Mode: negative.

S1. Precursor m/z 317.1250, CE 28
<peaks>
- [57.035 453] (C3H5O-)
- [59.014 823] (C2H3O2-)
- [73.029 257] (C3H5O2-)
- [87.009 894] (C3H3O3-)
- [99.045 568] (C5H7O2-)
- [112.986 378]
- [143.071 242] (C7H11O3-)
- [253.107 253]
- [271.120 999] (C13H19O6- loss of CH2O2)
- [300.969 630]
- [317.123 491] (precursor)
</peaks>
Composition C14H21O8-; not identified further. (p = 0.94). Eluted at 4.9 min.

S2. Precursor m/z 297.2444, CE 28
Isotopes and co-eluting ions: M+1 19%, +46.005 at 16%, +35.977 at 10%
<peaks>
- [59.014 24] (C2H3O2-)
- [67.916 7]
- [73.029 27] (C3H5O2-)
- [87.009 16] (C3H3O3-)
- [114.934 9]
- [253.254 14] (C17H33O- loss of CO2)
- [264.768 10]
- [279.234 25] (C18H31O2- loss of H2O)
- [297.244 999] (precursor)
</peaks>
Composition C18H33O3-; not identified further. (p = 1.00). Eluted at 5.1 min.

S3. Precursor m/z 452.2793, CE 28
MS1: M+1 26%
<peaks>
- [255.233 999] (C16H31O2-)
- [256.236 63]
- [408.357 22]
- [452.279 277] (precursor)
</peaks>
Lipid: LPE 16:0 (C21H44NO7P, [M-H]-). Eluted at 5.1 min.

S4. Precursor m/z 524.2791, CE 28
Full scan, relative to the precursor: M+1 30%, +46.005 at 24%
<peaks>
- [58.015 65]
- [59.014 131] (C2H3O2-)
- [61.988 174]
- [78.959 101] (O3P-)
- [90.933 57]
- [112.986 99]
- [120.917 56]
- [140.012 74] (C2H7NO4P-)
- [145.128 57]
- [152.995 62] (C3H6O5P-)
- [196.038 173] (C5H11NO5P-)
- [214.048 114] (C5H13NO6P-)
- [229.194 69]
- [283.243 250] (C21H31-)
- [300.966 195]
- [327.234 750] (C22H31O2-)
- [464.320 68]
- [524.281 999] (precursor)
</peaks>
[M-H]- of LPE 22:6, C27H44NO7P (rule-based lipid annotation). Eluted at 4.8 min.

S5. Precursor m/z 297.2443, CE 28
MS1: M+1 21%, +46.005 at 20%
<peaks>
- [57.035 10] (C3H5O-)
- [59.014 27] (C2H3O2-)
- [83.049 12]
- [85.051 9]
- [87.008 14] (C3H3O3-)
- [181.158 9]
- [253.181 13] (C15H25O3- loss of C3H8)
- [253.215 11]
- [279.234 17] (C18H31O2- loss of H2O)
- [297.244 999] (precursor)
</peaks>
Composition C18H33O3-; not identified further. (p = 0.97). Eluted at 4.9 min.

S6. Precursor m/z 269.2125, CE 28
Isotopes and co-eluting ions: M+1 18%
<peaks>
- [57.035 50] (C3H5O-)
- [59.014 713] (C2H3O2-)
- [73.028 28]
- [94.130 22]
- [131.997 18]
- [197.191 26]
- [200.845 19]
- [225.186 31] (C14H25O2- loss of C2H4O)
- [269.212 999] (precursor)
</peaks>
Composition C16H29O3-; not identified further. (p = 0.99). Eluted at 5.0 min.

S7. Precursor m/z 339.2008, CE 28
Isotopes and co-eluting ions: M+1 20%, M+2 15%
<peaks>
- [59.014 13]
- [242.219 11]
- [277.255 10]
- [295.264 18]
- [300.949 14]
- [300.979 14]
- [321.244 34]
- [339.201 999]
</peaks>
Unassigned. Eluted at 5.1 min.

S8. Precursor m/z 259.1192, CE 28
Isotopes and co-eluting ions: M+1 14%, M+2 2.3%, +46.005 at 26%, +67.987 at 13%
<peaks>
- [57.035 190] (C3H5O-)
- [59.014 579] (C2H3O2-)
- [87.009 808] (C3H3O3-)
- [99.046 215] (C5H7O2-)
- [113.062 95] (C6H9O2-)
- [125.098 95] (C8H13O-)
- [143.071 142] (C7H11O3-)
- [153.092 92] (C9H13O2-)
- [214.958 179]
- [259.119 999] (precursor)
</peaks>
Composition C12H19O6-; not identified further. (p = 1.00). Eluted at 4.8 min.

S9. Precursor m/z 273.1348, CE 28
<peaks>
- [57.035 234] (C3H5O-)
- [59.014 779] (C2H3O2-)
- [60.047 61]
- [87.009 490] (C3H3O3-)
- [97.066 64] (C6H9O-)
- [99.046 119] (C5H7O2-)
- [101.024 59] (C4H5O3-)
- [112.986 69]
- [113.024 57] (C5H5O3-)
- [113.061 60] (C6H9O2-)
- [125.060 91] (C7H9O2-)
- [125.097 59] (C8H13O-)
- [167.071 73]
- [169.087 146] (C9H13O3-)
- [213.077 905] (C10H13O5- loss of C3H8O)
- [213.151 70]
- [231.087 83]
- [273.134 999] (precursor)
</peaks>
Composition C13H21O6-; not identified further. (p = 1.00). Eluted at 5.1 min.

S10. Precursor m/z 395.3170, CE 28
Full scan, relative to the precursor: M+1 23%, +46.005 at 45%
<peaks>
- [57.035 25] (C3H5O-)
- [59.014 21] (C2H3O2-)
- [73.029 34] (C3H5O2-)
- [131.083 167]
- [160.202 16]
- [300.969 44]
- [337.276 63] (C21H37O3- loss of C3H6O)
- [351.333 31]
- [353.307 512] (C22H41O3- loss of C2H2O)
- [354.312 52]
- [377.307 107] (C24H41O3- loss of H2O)
- [395.319 999] (precursor)
</peaks>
Composition C24H43O4-; not identified further. (p = 1.00). Eluted at 5.0 min.

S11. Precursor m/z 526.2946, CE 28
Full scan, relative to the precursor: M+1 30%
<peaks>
- [57.035 24]
- [59.014 79] (C2H3O2-)
- [78.959 40]
- [112.986 28]
- [140.012 37]
- [196.039 55] (C5H11NO5P-)
- [213.216 55]
- [214.049 87] (C5H13NO6P-)
- [231.212 57] (C17H27-)
- [285.259 191] (C21H33-)
- [300.970 34]
- [329.204 21]
- [329.249 999] (C22H33O2-)
- [330.253 67]
- [526.296 686] (precursor)
</peaks>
Lipid: LPE 22:5 (C27H46NO7P, [M-H]-). Eluted at 5.0 min.

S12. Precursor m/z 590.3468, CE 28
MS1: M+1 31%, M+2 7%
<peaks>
- [61.988 30]
- [78.959 28]
- [112.986 28]
- [152.996 39]
- [224.070 54] (C7H15NO5P-)
- [242.080 27]
- [255.233 69] (C16H31O2-)
- [305.249 999] (C20H33O2-)
- [306.253 63]
- [452.277 27]
- [530.326 633] (C27H49NO7P- loss of C2H4O2)
- [531.330 57]
- [590.338 78]
</peaks>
Level 3: LPC 20:3 | C28H52NO7P | [M+HCOO]-. Eluted at 5.1 min.

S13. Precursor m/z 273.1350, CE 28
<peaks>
- [57.035 238] (C3H5O-)
- [59.014 659] (C2H3O2-)
- [73.029 84] (C3H5O2-)
- [87.009 385] (C3H3O3-)
- [87.046 63] (C4H7O2-)
- [97.066 81] (C6H9O-)
- [99.045 130] (C5H7O2-)
- [113.061 91] (C6H9O2-)
- [120.914 74]
- [125.061 66] (C7H9O2-)
- [125.098 96] (C8H13O-)
- [127.040 59] (C6H7O3-)
- [158.979 65]
- [169.088 158] (C9H13O3-)
- [213.077 818] (C10H13O5- loss of C3H8O)
- [213.203 223]
- [231.087 79] (C10H15O6- loss of C3H6)
- [273.135 999] (precursor)
</peaks>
Composition C13H21O6-; not identified further. (p = 1.00). Eluted at 4.8 min.

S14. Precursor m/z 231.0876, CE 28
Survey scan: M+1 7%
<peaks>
- [57.035 95] (C3H5O-)
- [59.014 199] (C2H3O2-)
- [71.013 72] (C3H3O2-)
- [73.029 70] (C3H5O2-)
- [87.009 182] (C3H3O3-)
- [97.030 80] (C5H5O2-)
- [97.066 63] (C6H9O-)
- [125.061 56] (C7H9O2-)
- [125.097 61] (C8H13O-)
- [129.056 56] (C6H9O3-)
- [143.071 217] (C7H11O3- loss of C3H4O3)
- [157.932 48]
- [169.087 95] (C9H13O3- loss of CH2O3)
- [175.941 65]
- [213.078 154] (C10H13O5- loss of H2O)
- [214.046 89]
- [214.070 64]
- [231.088 999] (precursor)
</peaks>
Composition C10H15O6-; not identified further. (p = 1.00). Eluted at 5.0 min.

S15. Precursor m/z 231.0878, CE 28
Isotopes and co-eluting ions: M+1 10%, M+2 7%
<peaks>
- [57.035 57] (C3H5O-)
- [59.014 239] (C2H3O2-)
- [71.013 57]
- [73.029 89] (C3H5O2-)
- [87.009 194] (C3H3O3-)
- [89.083 39]
- [97.030 55] (C5H5O2-)
- [97.066 80] (C6H9O-)
- [113.061 55] (C6H9O2-)
- [125.061 65] (C7H9O2-)
- [125.097 72] (C8H13O-)
- [143.072 289] (C7H11O3- loss of C3H4O3)
- [160.992 41]
- [169.088 94] (C9H13O3- loss of CH2O3)
- [175.941 47]
- [187.098 53] (C9H15O4- loss of CO2)
- [213.077 139] (C10H13O5- loss of H2O)
- [231.088 999] (precursor)
</peaks>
Composition C10H15O6-; not identified further. (p = 1.00). Eluted at 4.9 min.

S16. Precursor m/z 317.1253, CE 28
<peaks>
- [57.035 549] (C3H5O-)
- [59.014 954] (C2H3O2-)
- [71.013 353] (C3H3O2-)
- [87.009 707] (C3H3O3-)
- [99.045 437] (C5H7O2-)
- [109.066 356] (C7H9O-)
- [111.045 223] (C6H7O2-)
- [112.986 870]
- [113.061 280] (C6H9O2-)
- [129.056 230] (C6H9O3-)
- [143.072 205] (C7H11O3-)
- [203.181 368]
- [216.196 321]
- [253.107 262]
- [271.120 999] (C13H19O6- loss of CH2O2)
- [300.701 200]
- [305.773 199]
- [317.123 761] (precursor)
</peaks>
Composition C14H21O8-; not identified further. (p = 0.94). Eluted at 4.8 min.

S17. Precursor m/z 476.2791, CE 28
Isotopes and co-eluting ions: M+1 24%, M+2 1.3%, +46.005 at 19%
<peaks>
- [61.988 26]
- [78.959 44] (O3P-)
- [140.013 33]
- [196.038 95] (C5H11NO5P-)
- [212.912 51]
- [214.049 25]
- [279.234 999] (C18H31O2-)
- [280.237 68]
- [300.965 27]
- [476.279 454] (precursor)
</peaks>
Lipid: LPE 18:2 (C23H44NO7P, [M-H]-). Eluted at 4.9 min.

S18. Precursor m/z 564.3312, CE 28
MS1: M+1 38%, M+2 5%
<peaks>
- [54.923 29]
- [61.988 94]
- [73.976 27]
- [112.986 53]
- [224.070 77] (C7H15NO5P-)
- [242.080 35]
- [255.192 32]
- [279.233 999] (C18H31O2-)
- [280.237 45]
- [300.978 67]
- [462.347 37]
- [504.310 592] (C25H47NO7P- loss of C2H4O2)
- [505.315 49]
- [564.323 49]
</peaks>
[M+HCOO]- of LPC 18:2, C26H50NO7P (rule-based lipid annotation). The chain is known only by its carbons and double bonds. Eluted at 4.9 min.

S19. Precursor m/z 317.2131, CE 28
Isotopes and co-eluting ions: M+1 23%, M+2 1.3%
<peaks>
- [57.035 102] (C3H5O-)
- [59.014 299] (C2H3O2-)
- [71.013 127] (C3H3O2-)
- [83.050 54] (C5H7O-)
- [87.009 105] (C3H3O3-)
- [97.066 45] (C6H9O-)
- [99.046 97] (C5H7O2-)
- [109.066 71] (C7H9O-)
- [112.986 95]
- [129.056 72] (C6H9O3-)
- [143.072 57] (C7H11O3-)
- [163.150 64] (C12H19-)
- [203.181 113] (C15H23-)
- [271.118 111]
- [273.223 65] (C19H29O- loss of CO2)
- [299.205 46]
- [300.952 56]
- [317.214 999] (precursor)
</peaks>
Composition C20H29O3-; not identified further. Likely class: Fatty Acyls. (p = 1.00). Eluted at 4.8 min.

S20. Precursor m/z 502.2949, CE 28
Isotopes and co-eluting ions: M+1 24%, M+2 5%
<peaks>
- [214.049 30]
- [305.250 999] (C20H33O2-)
- [306.253 80]
- [502.295 335] (precursor)
</peaks>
Lipid: LPE 20:3 (C25H46NO7P, [M-H]-). Eluted at 5.0 min.

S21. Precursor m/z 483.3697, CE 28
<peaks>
- [57.035 77] (C3H5O-)
- [59.014 97] (C2H3O2-)
- [68.995 30]
- [73.029 79] (C3H5O2-)
- [87.009 75] (C3H3O3-)
- [87.045 54] (C4H7O2-)
- [112.986 110]
- [152.996 123]
- [213.086 116]
- [255.233 649] (C16H31O2-)
- [256.236 97]
- [257.239 41]
- [300.949 57]
- [311.258 37]
- [353.305 40]
- [395.314 34]
- [465.360 141] (C28H49O5- loss of H2O)
- [483.369 999] (precursor)
</peaks>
Composition C28H51O6-; not identified further. (p = 0.98). Eluted at 5.0 min.

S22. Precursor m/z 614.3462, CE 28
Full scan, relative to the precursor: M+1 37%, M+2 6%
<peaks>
- [59.014 46] (C2H3O2-)
- [61.988 118]
- [68.995 51]
- [78.959 84] (O3P-)
- [112.986 125]
- [152.996 33]
- [168.044 45] (C4H11NO4P-)
- [224.070 206] (C7H15NO5P-)
- [242.079 62] (C7H17NO6P-)
- [285.259 157] (C21H33-)
- [300.946 32]
- [300.980 34]
- [329.249 554] (C22H33O2-)
- [330.253 38]
- [549.667 26]
- [554.325 999] (C29H49NO7P- loss of C2H4O2)
- [555.325 79]
- [614.347 98] (precursor)
</peaks>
LPC 22:5, C30H52NO7P, [M+HCOO]-; lysophosphatidylcholine by its class-specific fragments. Eluted at 5.0 min.

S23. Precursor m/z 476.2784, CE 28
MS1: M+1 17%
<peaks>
- [61.988 53]
- [68.995 31]
- [112.986 45]
- [133.927 29]
- [145.993 24]
- [196.038 87] (C5H11NO5P-)
- [198.182 24]
- [275.314 24]
- [279.233 999] (C18H31O2-)
- [280.237 53]
- [300.971 60]
- [337.932 25]
- [476.279 445] (precursor)
</peaks>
[M-H]- of LPE 18:2, C23H44NO7P (rule-based lipid annotation). Eluted at 5.0 min.

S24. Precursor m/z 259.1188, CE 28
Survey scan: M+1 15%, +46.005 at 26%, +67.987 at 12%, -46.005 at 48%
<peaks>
- [57.035 197] (C3H5O-)
- [59.014 500] (C2H3O2-)
- [68.007 56]
- [73.029 119] (C3H5O2-)
- [85.030 68] (C4H5O2-)
- [87.009 845] (C3H3O3-)
- [99.045 215] (C5H7O2-)
- [111.046 69] (C6H7O2-)
- [111.082 127] (C7H11O-)
- [113.061 95] (C6H9O2-)
- [143.072 98] (C7H11O3-)
- [213.052 175]
- [213.077 115] (C10H13O5- loss of C2H6O)
- [259.119 999] (precursor)
</peaks>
Composition C12H19O6-; not identified further. (p = 1.00). Eluted at 5.0 min.

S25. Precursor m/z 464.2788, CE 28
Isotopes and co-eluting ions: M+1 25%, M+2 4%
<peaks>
- [61.988 84]
- [69.024 21]
- [78.959 34]
- [140.011 25]
- [196.038 90] (C5H11NO5P-)
- [214.049 32]
- [215.878 48]
- [267.233 999] (C17H31O2-)
- [267.266 43]
- [268.236 67]
- [300.956 31]
- [345.119 29]
- [404.317 30]
- [464.278 426] (precursor)
</peaks>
[M-H]- of LPE 17:1, C22H44NO7P (rule-based lipid annotation). The chain is known only by its carbons and double bonds. Eluted at 5.1 min.

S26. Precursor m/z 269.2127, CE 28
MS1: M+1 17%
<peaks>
- [57.035 26]
- [59.014 912] (C2H3O2-)
- [225.186 29]
- [225.222 18]
- [269.212 999] (precursor)
</peaks>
Composition C16H29O3-; not identified further. (p = 0.99). Eluted at 4.9 min.

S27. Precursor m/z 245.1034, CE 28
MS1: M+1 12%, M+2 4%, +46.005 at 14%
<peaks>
- [57.035 72] (C3H5O-)
- [59.014 309] (C2H3O2-)
- [73.029 106] (C3H5O2-)
- [87.009 999] (C3H3O3-)
- [90.949 68]
- [97.030 75] (C5H5O2-)
- [97.066 95] (C6H9O-)
- [113.061 83] (C6H9O2-)
- [143.072 155] (C7H11O3-)
- [180.990 197]
- [183.104 212] (C10H15O3- loss of CH2O3)
- [185.083 245] (C9H13O4- loss of C2H4O2)
- [187.096 83]
- [245.103 837] (precursor)
</peaks>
Composition C11H17O6-; not identified further. (p = 1.00). Eluted at 4.9 min.

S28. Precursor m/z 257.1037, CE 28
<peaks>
- [57.035 601] (C3H5O-)
- [59.014 555] (C2H3O2-)
- [73.029 194] (C3H5O2-)
- [87.009 784] (C3H3O3-)
- [97.066 263] (C6H9O-)
- [137.061 259] (C8H9O2-)
- [139.076 260] (C8H11O2-)
- [153.093 628] (C9H13O2-)
- [155.072 182] (C8H11O3-)
- [195.103 172] (C11H15O3- loss of CH2O3)
- [195.176 272]
- [197.081 326] (C10H13O4- loss of C2H4O2)
- [211.206 343]
- [213.112 184]
- [215.092 166]
- [239.092 207] (C12H15O5- loss of H2O)
- [239.164 284]
- [257.103 999] (precursor)
</peaks>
Composition C12H17O6-; not identified further. (p = 0.99). Eluted at 4.8 min.

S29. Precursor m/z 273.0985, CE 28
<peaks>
- [57.035 235] (C3H5O-)
- [59.014 903] (C2H3O2-)
- [87.009 432] (C3H3O3-)
- [97.066 117] (C6H9O-)
- [99.045 134] (C5H7O2-)
- [111.082 62] (C7H11O-)
- [112.986 72]
- [113.061 118] (C6H9O2-)
- [125.061 85] (C7H9O2-)
- [125.098 76] (C8H13O-)
- [169.087 153] (C9H13O3-)
- [169.942 65]
- [213.030 166]
- [213.056 172]
- [213.077 999] (C10H13O5- loss of C2H4O2)
- [273.098 842] (precursor)
</peaks>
Composition C12H17O7-; not identified further. (p = 0.99). Eluted at 4.9 min.

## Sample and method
Organism or sample type: Mus musculus
Acquired on: Thermo Q Exactive HF hybrid Orbitrap
Medium: standard chow diet
Material: liver
Data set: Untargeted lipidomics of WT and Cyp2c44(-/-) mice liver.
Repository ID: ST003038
